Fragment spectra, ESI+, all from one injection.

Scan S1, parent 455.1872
86.097  5 | 87.045  13 C4H7O2+ | 89.060  58 C4H9O2+ | 103.076  7 C5H11O2+ | 117.091  5 C6H13O2+ | 133.086  41 | 177.112  13 C8H17O4+ | 239.089  34 | 240.092  4 | 455.188  100 C20H32NaO10+ (precursor)
ID: Ion formula C20H32NaO10+; adduct and structure open. Another ion of the same compound would help confirm this. (p = 0.92). RT 191 s.

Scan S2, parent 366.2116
89.060  12 C4H9O2+ | 111.044  17 C6H7O2+ | 155.070  100 | 156.074  12 | 173.081  61 C8H13O4+ | 174.084  6 | 217.107  33 C10H17O5+ | 261.133  25 C12H21O6+ | 349.185  52 C16H29O8+ | 350.188  12
ID: Ion C16H32NO8+, likely [M+NH4]+ of C16H28O8; structure open. (p = 0.99). RT 191 s.

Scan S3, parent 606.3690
87.045  6 C4H7O2+ | 89.060  27 C4H9O2+ | 103.076  100 C5H11O2+ | 104.080  5 | 117.055  6 C5H9O3+ | 133.088  17 | 147.101  33 C7H15O3+ | 177.115  5 | 205.107  13 C9H17O5+ | 606.370  10 C26H56NO14+ (precursor)
ID: Ion C26H56NO14+, likely [M+NH4]+ of C26H52O14; structure open. Class: Carboxylic acids and derivatives. (p = 0.99). RT 192 s.
Chance of each structure for C26H52O14 [M+NH4]+: COCCOCCOCCOCCOCCOCCOCCOCCOCCOCCOCCOCCC(=O)O 30%; COCCOCCOCCOCCOCCOCCOCCOCCOCCOCCOCCOCC(=O)OC 22%; none of these 48%

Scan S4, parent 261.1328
83.050  11 C5H7O+ | 111.044  17 C6H7O2+ | 114.128  9 | 127.076  8 C7H11O2+ | 129.055  8 C6H9O3+ | 155.070  100 | 156.074  10 | 173.081  34 C8H13O4+ | 217.107  7 C10H17O5+ | 261.133  32 C12H21O6+ (precursor)
ID: Ion formula C12H21O6+; adduct and structure open. Possibly formed in the source. (p = 0.90). RT 192 s.

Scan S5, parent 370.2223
89.060  75 | 100.076  53 C5H10NO+ | 101.060  42 C5H9O2+ | 103.076  14 C5H11O2+ | 123.092  100 C7H11N2+ | 133.086  42 | 149.071  29 C8H9N2O+ | 222.160  12 C12H20N3O+ | 248.139  35 C13H18N3O2+ | 297.134  39 C16H17N4O2+
ID: Ion C20H28N5O2+, likely [M+H]+ of C20H27N5O2; structure open. (p = 0.90). RT 192 s.

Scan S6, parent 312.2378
87.081  23 C5H11O+ | 89.060  57 C4H9O2+ | 103.076  100 C5H11O2+ | 131.107  40 C7H15O2+ | 133.086  11 | 147.101  34 C7H15O3+ | 175.133  13 | 253.164  10 C11H25O6+ | 295.211  13 C14H31O6+ | 312.238  7 C14H34NO6+ (precursor)
ID: Ion C14H34NO6+, likely [M+NH4]+ of C14H30O6; structure open. Class: Organooxygen compounds. (p = 0.99). RT 193 s.
Chance of each structure for C14H30O6 [M+NH4]+: CCCOCCOCCOCCOCCOCCOC 26%; COCCOCCOCCOCCOCCOC(C)C 6%; none of these 68%

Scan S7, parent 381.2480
85.065  20 C5H9O+ | 87.045  44 C4H7O2+ | 89.060  24 C4H9O2+ | 103.076  100 C5H11O2+ | 104.079  6 | 117.091  5 C6H13O2+ | 129.091  17 C7H13O2+ | 133.086  10 | 147.101  17 C7H15O3+ | 173.117  4
ID: Ion C18H37O8+, likely [M+H]+ of C18H36O8; structure open. Class: Organooxygen compounds. (p = 0.97). RT 194 s.
Chance of each structure for C18H36O8 [M+H]+: C=CCOCCOCCOCCOCCOCCOCCOCCOC 43%; C=C(C)OCCOCCOCCOCCOCCOCCOCCOC (in silico) 3%; none of these 54%

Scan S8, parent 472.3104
87.045  26 C4H7O2+ | 89.060  100 C4H9O2+ | 90.063  5 | 103.076  6 C5H11O2+ | 131.070  8 C6H11O3+ | 133.086  68 | 134.089  5 | 175.096  6 C8H15O4+ | 177.112  17 C8H17O4+ | 472.311  6 C21H46NO10+ (precursor)
ID: Ion C21H46NO10+, likely [M+NH4]+ of C21H42O10; structure open. Class: Organooxygen compounds. (p = 0.92). RT 194 s.
Chance of each structure for C21H42O10 [M+NH4]+: C=C(C)OCCOCCOCCOCCOCCOCCOCCOCCOCCO (in silico) 8%; CC1(C)OCCOCCOCCOCCOCCOCCOCCOCCOCCO1 (in silico) 4%; none of these 88%

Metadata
Sample origin: Homo sapiens
Mass spectrometer: Q Exactive
Preparation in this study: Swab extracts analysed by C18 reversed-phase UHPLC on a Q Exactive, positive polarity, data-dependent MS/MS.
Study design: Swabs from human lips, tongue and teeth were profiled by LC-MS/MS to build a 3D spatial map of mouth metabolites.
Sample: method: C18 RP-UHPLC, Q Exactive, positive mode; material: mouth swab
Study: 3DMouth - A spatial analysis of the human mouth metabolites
